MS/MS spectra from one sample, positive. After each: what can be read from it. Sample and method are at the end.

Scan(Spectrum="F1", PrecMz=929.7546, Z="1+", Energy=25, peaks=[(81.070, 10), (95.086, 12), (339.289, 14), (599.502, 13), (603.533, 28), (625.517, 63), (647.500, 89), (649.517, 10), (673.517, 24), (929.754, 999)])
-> Fragments: 673.517 C43H70NaO4+, 647.500 C41H68NaO4+, 625.517 C39H70NaO4+, 599.502 C37H68NaO4+, 95.086 C7H11+, 81.070 C6H9+. Tentative composition C59H102NaO6+. RT 16.5 min.

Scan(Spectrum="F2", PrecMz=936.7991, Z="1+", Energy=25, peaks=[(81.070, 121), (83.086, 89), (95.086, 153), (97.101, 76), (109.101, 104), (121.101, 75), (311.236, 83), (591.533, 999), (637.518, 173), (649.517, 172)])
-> Assigned ions: 637.518 C42H69O4+, 591.533 C38H71O4+. Level 3: TG 57:7 | C60H102O6 | [M+NH4]+. RT 16.5 min.

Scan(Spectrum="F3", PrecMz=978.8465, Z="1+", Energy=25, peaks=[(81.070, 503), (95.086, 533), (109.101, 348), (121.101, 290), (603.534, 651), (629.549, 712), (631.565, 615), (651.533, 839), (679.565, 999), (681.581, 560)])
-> Fragments: 681.581 C45H77O4+, 679.565 C45H75O4+, 651.533 C43H71O4+, 631.565 C41H75O4+, 629.549 C41H73O4+, 603.534 C39H71O4+. Level 3: TG 60:7 | C63H108O6 | [M+NH4]+. RT 16.8 min.

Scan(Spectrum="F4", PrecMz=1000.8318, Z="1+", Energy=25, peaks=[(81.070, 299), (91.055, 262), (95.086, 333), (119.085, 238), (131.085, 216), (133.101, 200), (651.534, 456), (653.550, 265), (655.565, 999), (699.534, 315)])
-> Fragments: 699.534 C47H71O4+, 655.565 C43H75O4+, 651.534 C43H71O4+, 95.086 C7H11+. Tentative composition C65H110NO6+. RT 16.5 min.

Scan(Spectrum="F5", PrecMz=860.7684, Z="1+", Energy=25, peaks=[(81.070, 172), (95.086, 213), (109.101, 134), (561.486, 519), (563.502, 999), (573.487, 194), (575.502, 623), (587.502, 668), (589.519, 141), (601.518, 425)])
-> Main product ions: 587.502 C38H67O4+, 575.502 C37H67O4+, 563.502 C36H67O4+, 561.486 C36H65O4+. triacylglycerol; TG 51:3; C54H98O6; [M+NH4]+. RT 16.5 min.

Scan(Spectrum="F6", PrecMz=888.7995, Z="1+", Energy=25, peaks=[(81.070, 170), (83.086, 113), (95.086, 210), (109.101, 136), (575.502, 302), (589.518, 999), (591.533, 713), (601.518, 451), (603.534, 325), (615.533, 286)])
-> Main product ions: 603.534 C39H71O4+, 601.518 C39H69O4+, 591.533 C38H71O4+, 589.518 C38H69O4+. Level 3: TG 53:3 | C56H102O6 | [M+NH4]+. RT 16.7 min.

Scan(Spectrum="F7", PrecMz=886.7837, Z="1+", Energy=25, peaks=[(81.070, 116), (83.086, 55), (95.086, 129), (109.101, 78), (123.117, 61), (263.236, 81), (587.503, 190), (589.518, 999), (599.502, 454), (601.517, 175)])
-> Peaks explained: 601.517 C39H69O4+, 599.502 C39H67O4+, 589.518 C38H69O4+, 587.503 C38H67O4+, 95.086 C7H11+, 81.070 C6H9+. Level 3: TG 53:4 | C56H100O6 | [M+NH4]+. RT 16.4 min.

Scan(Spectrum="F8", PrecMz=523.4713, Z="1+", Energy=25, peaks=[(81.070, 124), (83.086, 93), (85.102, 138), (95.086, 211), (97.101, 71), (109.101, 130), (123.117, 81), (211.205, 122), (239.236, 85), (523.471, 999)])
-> Peaks explained: 95.086 C7H11+, 85.102 C6H13+. Tentative composition C33H63O4+. RT 16.5 min.

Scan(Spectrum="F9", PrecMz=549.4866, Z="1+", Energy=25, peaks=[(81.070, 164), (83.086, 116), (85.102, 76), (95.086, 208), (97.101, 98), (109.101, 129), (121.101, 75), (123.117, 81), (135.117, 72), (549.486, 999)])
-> Peaks explained: 123.117 C9H15+, 109.101 C8H13+, 97.101 C7H13+, 95.086 C7H11+, 83.086 C6H11+, 81.070 C6H9+. Composition C35H65O4+; not identified further. Class: Glycerolipids. RT 16.5 min.

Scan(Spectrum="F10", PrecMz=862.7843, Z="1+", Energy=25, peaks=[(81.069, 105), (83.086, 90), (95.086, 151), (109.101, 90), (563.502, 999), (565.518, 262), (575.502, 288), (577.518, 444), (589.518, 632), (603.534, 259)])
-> Assigned ions: 589.518 C38H69O4+, 563.502 C36H67O4+. triacylglycerol; TG 51:2; C54H100O6; [M+NH4]+. RT 16.7 min.

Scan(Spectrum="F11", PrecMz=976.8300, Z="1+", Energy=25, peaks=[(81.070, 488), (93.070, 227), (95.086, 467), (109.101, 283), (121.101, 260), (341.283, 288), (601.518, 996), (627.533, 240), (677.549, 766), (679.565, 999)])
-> Fragments: 679.565 C45H75O4+, 677.549 C45H73O4+, 601.518 C39H69O4+. Lipid: TG 60:8 (C63H106O6, [M+NH4]+). RT 16.4 min.

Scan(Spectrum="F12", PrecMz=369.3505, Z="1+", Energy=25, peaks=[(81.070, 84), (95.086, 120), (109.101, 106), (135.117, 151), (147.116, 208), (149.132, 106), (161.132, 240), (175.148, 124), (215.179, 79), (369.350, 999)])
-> Composition C27H45+; not identified further. Class: Steroids and steroid derivatives. Possibly formed in the source. RT 16.7 min.

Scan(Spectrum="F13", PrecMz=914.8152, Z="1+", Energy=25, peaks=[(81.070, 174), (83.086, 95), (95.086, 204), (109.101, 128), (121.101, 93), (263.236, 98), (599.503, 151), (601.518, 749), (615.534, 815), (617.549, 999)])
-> Fragments: 617.549 C40H73O4+, 615.534 C40H71O4+, 601.518 C39H69O4+, 95.086 C7H11+. Lipid: TG 55:4 (C58H104O6, [M+NH4]+). RT 16.7 min.

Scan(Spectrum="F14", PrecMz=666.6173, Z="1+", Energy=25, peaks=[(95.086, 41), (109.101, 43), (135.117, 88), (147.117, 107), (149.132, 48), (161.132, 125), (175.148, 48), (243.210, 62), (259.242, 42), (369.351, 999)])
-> Peaks explained: 161.132 C12H17+, 147.117 C11H15+. CE 18:2, C45H76O2, [M+NH4]+; cholesteryl ester by its class-specific fragments. RT 16.8 min.

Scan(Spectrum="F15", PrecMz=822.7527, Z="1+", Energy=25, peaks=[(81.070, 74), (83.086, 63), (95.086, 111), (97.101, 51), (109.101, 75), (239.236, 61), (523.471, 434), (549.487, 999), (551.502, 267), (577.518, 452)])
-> Fragments: 577.518 C37H69O4+, 549.487 C35H65O4+, 523.471 C33H63O4+. Lipid: TG 48:1 (C51H96O6, [M+NH4]+). RT 16.5 min.

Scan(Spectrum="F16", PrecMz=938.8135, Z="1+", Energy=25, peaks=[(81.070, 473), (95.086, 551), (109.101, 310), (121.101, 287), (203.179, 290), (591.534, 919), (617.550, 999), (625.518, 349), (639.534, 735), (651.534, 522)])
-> Fragments: 639.534 C42H71O4+, 617.550 C40H73O4+, 591.534 C38H71O4+. [M+NH4]+ of TG 57:6, C60H104O6 (rule-based lipid annotation). RT 16.6 min.

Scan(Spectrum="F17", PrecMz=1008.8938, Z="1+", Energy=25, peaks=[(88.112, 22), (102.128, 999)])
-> Composition C65H118NO6+; not identified further. Class: Glycerolipids. RT 16.5 min.

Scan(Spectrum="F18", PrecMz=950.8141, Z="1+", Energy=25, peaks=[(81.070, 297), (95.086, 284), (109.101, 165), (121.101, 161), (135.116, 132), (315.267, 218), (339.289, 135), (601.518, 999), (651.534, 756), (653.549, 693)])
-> Assigned ions: 653.549 C43H73O4+, 651.534 C43H71O4+, 601.518 C39H69O4+, 315.267 C22H35O+, 95.086 C7H11+, 81.070 C6H9+. triacylglycerol; TG 58:7; C61H104O6; [M+NH4]+. RT 16.4 min.

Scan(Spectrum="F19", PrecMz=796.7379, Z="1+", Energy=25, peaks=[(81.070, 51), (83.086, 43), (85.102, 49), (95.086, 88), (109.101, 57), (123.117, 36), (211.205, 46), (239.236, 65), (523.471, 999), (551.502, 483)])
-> triacylglycerol; TG 46:0; C49H94O6; [M+NH4]+. RT 16.5 min.

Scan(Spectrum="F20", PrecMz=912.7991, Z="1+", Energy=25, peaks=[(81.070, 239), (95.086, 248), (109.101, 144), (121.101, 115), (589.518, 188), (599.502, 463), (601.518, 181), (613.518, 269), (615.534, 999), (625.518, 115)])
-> Fragment formulas: 615.534 C40H71O4+, 599.502 C39H67O4+. Lipid: TG 55:5 (C58H102O6, [M+NH4]+). RT 16.5 min.

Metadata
Organism or sample type: Mus musculus
Mass spectrometer: Thermo Q Exactive Plus Orbitrap
Study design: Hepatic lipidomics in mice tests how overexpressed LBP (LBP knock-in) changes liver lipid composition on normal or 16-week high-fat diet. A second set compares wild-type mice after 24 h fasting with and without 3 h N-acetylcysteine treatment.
Treatment: 24 h fasting then N-acetylcysteine
Method: positive mode, reversed phase C18
Material: liver
Genotype: wild type
Time: 3 h NAC
Data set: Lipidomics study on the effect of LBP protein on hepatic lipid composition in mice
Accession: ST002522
